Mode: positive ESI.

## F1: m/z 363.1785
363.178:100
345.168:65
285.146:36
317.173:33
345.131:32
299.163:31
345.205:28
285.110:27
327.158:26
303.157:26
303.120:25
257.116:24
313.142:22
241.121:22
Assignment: Composition C20H27O6+; not identified further. Confidence 1.00. It comes off at 421 s.

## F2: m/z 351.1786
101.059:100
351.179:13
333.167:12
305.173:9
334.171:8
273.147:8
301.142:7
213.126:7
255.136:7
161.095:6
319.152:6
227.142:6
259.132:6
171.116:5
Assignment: Likely formula C19H26O6 ([M+H]+, ion C19H27O6+). Confidence 0.80. It comes off at 422 s.

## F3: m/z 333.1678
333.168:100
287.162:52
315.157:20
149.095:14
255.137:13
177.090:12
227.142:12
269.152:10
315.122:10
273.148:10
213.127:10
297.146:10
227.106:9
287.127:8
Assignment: Composition C19H25O5+; not identified further. Confidence 1.00. It comes off at 422 s.

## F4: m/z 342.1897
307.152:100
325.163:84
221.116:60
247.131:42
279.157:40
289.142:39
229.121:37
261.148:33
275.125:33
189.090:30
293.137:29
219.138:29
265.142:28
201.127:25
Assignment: Likely formula C17H24O6 ([M+NH4]+, ion C17H28NO6+). Confidence 0.96. It comes off at 423 s.

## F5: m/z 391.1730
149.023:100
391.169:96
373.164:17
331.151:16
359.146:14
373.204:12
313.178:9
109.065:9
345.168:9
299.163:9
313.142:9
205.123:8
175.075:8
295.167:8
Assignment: No confident match or formula. It comes off at 426 s.

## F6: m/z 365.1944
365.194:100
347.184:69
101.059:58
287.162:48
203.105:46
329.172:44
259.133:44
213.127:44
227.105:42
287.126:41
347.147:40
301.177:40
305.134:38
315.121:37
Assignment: Likely formula C20H28O6 ([M+H]+, ion C20H29O6+). Confidence 0.83. It comes off at 431 s.

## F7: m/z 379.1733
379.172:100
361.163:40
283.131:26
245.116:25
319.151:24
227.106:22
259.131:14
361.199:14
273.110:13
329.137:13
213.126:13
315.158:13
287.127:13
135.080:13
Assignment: Likely formula C20H26O7 ([M+H]+, ion C20H27O7+). Confidence 0.83. It comes off at 432 s.

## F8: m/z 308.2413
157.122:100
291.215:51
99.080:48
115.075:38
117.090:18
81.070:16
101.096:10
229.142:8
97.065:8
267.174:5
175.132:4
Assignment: Likely formula C15H30O5 ([M+NH4]+, ion C15H34NO5+). Confidence 0.91. It comes off at 440 s.

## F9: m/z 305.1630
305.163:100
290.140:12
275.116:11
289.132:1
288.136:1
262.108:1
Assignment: Fragment formulas: 289.132 C19H17N2O+, 288.136 C20H18NO+, 275.116 C18H15N2O+. Likely formula C20H20N2O ([M+H]+, ion C20H21N2O+). Confidence 0.77. It comes off at 443 s.
Chance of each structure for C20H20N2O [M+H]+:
- 0.12 Cc1coc2c3ccc4c(c3c3[nH]cnc3c12)CCCC4(C)C
- 0.88 something else

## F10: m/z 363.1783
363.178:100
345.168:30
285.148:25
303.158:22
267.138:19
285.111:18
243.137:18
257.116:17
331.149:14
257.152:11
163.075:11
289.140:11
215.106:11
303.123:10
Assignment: Likely formula C20H26O6 ([M+H]+, ion C20H27O6+). Confidence 0.75. It comes off at 444 s.

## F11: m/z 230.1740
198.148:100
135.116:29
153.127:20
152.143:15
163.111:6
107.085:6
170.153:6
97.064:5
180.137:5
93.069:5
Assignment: Likely formula C12H23NO3 ([M+H]+, ion C12H24NO3+). Class: Fatty Acyls. Confidence 1.00. It comes off at 445 s.

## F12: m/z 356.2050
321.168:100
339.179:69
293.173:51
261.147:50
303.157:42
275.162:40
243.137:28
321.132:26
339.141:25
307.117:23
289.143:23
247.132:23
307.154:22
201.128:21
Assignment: Fragments: 339.179 C18H27O6+, 321.168 C18H25O5+, 293.173 C17H25O4+. Likely formula C18H26O6 ([M+NH4]+, ion C18H30NO6+). Confidence 0.97. It comes off at 446 s.

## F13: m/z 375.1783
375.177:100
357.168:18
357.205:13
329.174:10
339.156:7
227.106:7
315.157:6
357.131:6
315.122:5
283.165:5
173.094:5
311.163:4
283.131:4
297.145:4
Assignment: Fragments: 357.168 C21H25O5+, 329.174 C20H25O4+, 315.157 C19H23O4+, 315.122 C18H19O5+, 227.106 C15H15O2+, 173.094 C12H13O+. Composition C21H27O6+; not identified further. Confidence 0.99. It comes off at 446 s.

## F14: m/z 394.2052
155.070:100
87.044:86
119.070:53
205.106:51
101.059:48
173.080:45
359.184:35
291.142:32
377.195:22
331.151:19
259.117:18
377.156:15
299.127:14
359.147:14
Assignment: Likely formula C17H28O9 ([M+NH4]+, ion C17H32NO9+). Class: Carboxylic acids and derivatives. Confidence 0.98. It comes off at 448 s.

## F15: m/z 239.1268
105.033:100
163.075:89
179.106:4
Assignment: Likely formula C13H18O4 ([M+H]+, ion C13H19O4+). Class: Benzene and substituted derivatives. Confidence 0.97. It comes off at 449 s.

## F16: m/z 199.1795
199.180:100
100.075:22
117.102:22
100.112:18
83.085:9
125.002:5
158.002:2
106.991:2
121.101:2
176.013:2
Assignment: Likely formula C11H22N2O ([M+H]+, ion C11H23N2O+). Confidence 0.92. It comes off at 451 s.

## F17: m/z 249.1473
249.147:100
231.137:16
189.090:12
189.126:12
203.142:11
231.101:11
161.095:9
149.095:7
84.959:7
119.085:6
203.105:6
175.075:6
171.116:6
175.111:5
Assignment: Assigned ions: 231.137 C15H19O2+, 189.090 C12H13O2+. Likely formula C15H20O3 ([M+H]+, ion C15H21O3+). Confidence 0.83. It comes off at 452 s.

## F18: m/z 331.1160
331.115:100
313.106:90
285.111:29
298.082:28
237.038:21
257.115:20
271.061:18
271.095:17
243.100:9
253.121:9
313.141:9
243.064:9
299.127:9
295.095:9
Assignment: Main product ions: 313.106 C18H17O5+, 285.111 C17H17O4+, 237.038 C11H9O6+. Likely formula C18H18O6 ([M+H]+, ion C18H19O6+). Confidence 0.83. It comes off at 453 s.
Chance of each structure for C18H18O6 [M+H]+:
- 0.19 Phaeochromycin B, CCCc1cc(O)c2c(c1-c1cc(O)cc(=O)o1)CC(O)CC2=O
- 0.18 CCCc1cc(=O)oc2c(C(=O)O)c(O)c3c(c12)OC(C)(C)C=C3
- 0.04 CCCc1cc(=O)oc2c(C(=O)CC)c(O)c3c(c12)OC(O)C=C3
- 0.03 Bipolarol D, COc1cc(C)c2c3c(c(O)c4c2c1OC4=O)C(C)(C)C(C)(O)O3
- 0.56 something else

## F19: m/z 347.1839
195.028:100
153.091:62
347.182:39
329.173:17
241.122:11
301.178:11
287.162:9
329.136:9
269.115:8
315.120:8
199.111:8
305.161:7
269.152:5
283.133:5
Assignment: Composition C20H27O5+; not identified further. Confidence 0.97. It comes off at 455 s.

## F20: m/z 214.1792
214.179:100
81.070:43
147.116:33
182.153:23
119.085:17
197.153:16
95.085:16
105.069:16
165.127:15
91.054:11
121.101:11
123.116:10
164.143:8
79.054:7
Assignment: Composition C12H24NO2+; not identified further. Confidence 1.00. It comes off at 457 s.

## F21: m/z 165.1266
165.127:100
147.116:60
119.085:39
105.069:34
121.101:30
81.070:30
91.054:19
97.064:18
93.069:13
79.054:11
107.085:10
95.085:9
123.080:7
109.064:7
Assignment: Composition C11H17O+; not identified further. Class: Organooxygen compounds. Confidence 1.00. May be an in-source fragment of F20. It comes off at 458 s.

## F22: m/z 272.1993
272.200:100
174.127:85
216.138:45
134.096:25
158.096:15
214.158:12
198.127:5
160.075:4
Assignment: Likely formula C18H25NO ([M+H]+, ion C18H26NO+). Confidence 0.92. It comes off at 466 s.

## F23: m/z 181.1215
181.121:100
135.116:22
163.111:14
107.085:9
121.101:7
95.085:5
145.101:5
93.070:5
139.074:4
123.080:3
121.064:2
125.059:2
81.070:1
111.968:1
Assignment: Neutral losses: H2O (water) to 163.111, CH2O2 (formic acid (or H2O + CO)) to 135.116, C3H6O2 (methyl acetate or propionic acid) to 107.085. Level 2: Dihydroactinidiolide | C11H16O2 | [M+H]+ | CC1(C)CCCC2(C)OC(=O)C=C12. (Benzofurans). It comes off at 468 s.

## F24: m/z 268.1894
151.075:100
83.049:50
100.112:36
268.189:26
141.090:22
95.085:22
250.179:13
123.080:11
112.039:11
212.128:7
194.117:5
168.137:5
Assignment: Main product ions: 250.179 C15H24NO2+, 151.075 C9H11O2+, 141.090 C8H13O2+, 100.112 C6H14N+, 95.085 C7H11+, 83.049 C5H7O+. Composition C15H26NO3+; not identified further. Confidence 0.99. It comes off at 471 s.

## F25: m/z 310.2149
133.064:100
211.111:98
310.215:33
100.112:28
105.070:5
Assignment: Likely formula C21H27NO ([M+H]+, ion C21H28NO+). Confidence 0.95. It comes off at 473 s.

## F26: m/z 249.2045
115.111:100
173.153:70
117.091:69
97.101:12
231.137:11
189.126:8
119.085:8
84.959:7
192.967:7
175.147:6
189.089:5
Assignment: Fragment formulas: 173.153 C10H21O2+, 117.091 C6H13O2+, 115.111 C7H15O+, 97.101 C7H13+. Likely formula C13H28O4 ([M+H]+, ion C13H29O4+). Class: Organooxygen compounds. Confidence 0.97. It comes off at 479 s.

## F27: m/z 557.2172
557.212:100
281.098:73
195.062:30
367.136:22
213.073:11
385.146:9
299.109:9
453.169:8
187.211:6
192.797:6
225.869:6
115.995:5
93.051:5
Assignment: No confident match or formula. It comes off at 484 s.

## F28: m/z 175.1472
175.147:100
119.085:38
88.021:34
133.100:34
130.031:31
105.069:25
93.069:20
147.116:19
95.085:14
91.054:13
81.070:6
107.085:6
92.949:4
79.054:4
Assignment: Fragments: 133.100 C10H13+, 119.085 C9H11+. Composition C13H19+; not identified further. Confidence 1.00. It comes off at 484 s.
Chance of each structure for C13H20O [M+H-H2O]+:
- 0.12 2,5,5-trimethyl-1,3,6,7-tetrahydronaphthalen-2-ol, CC1(O)CC=C2C(=CCCC2(C)C)C1
- 0.03 CC1=CC2=CC(O)CC(C)(C)C2CC1 (in silico)
- 0.85 something else

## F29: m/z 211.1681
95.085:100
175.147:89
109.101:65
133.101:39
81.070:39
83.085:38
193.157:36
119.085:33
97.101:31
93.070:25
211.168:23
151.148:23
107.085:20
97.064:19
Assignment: Peaks explained: 175.147 C13H19+, 133.101 C10H13+, 109.101 C8H13+, 95.085 C7H11+. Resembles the [M+H-H2O]+ spectrum of 3-hydroxylauric acid (CCCCCCCCCC(O)CC(=O)O, m/z 199.1693); the precursor differs by +C. Ion formula C13H23O2+. Treat the relationship as a lead only. It comes off at 485 s.

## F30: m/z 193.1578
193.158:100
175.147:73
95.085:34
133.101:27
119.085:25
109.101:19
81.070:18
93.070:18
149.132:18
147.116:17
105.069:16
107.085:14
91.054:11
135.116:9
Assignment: Composition C13H21O+; not identified further. Possibly formed in the source. Confidence 1.00. It comes off at 489 s.

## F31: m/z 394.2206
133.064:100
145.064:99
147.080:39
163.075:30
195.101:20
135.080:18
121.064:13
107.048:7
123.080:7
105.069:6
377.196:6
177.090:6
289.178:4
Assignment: Assigned ions: 145.064 C10H9O+, 133.064 C9H9O+. Likely formula C21H28O6 ([M+NH4]+, ion C21H32NO6+). Confidence 0.99. It comes off at 490 s.

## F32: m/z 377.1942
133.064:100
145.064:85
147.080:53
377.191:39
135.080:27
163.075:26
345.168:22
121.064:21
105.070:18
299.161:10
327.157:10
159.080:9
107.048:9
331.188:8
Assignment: Likely formula C21H28O6 ([M+H]+, ion C21H29O6+). Confidence 0.76. It comes off at 490 s.

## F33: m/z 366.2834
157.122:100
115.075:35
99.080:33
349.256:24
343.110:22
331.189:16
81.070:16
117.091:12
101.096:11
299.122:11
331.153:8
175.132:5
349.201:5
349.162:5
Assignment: Main product ions: 349.256 C18H37O6+, 157.122 C9H17O2+, 117.091 C6H13O2+, 115.075 C6H11O2+, 99.080 C6H11O+, 81.070 C6H9+. Likely formula C18H36O6 ([M+NH4]+, ion C18H40NO6+). Confidence 0.94. It comes off at 494 s.

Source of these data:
Source given for the study: environmental samples
Instrument: Q Exactive
Method: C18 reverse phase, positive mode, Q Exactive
Material: soil dissolved organic matter
Setting: Amazon rain-forest soil
Extract: solid phase extraction (PPL), methanol
Data set: Soil DOM
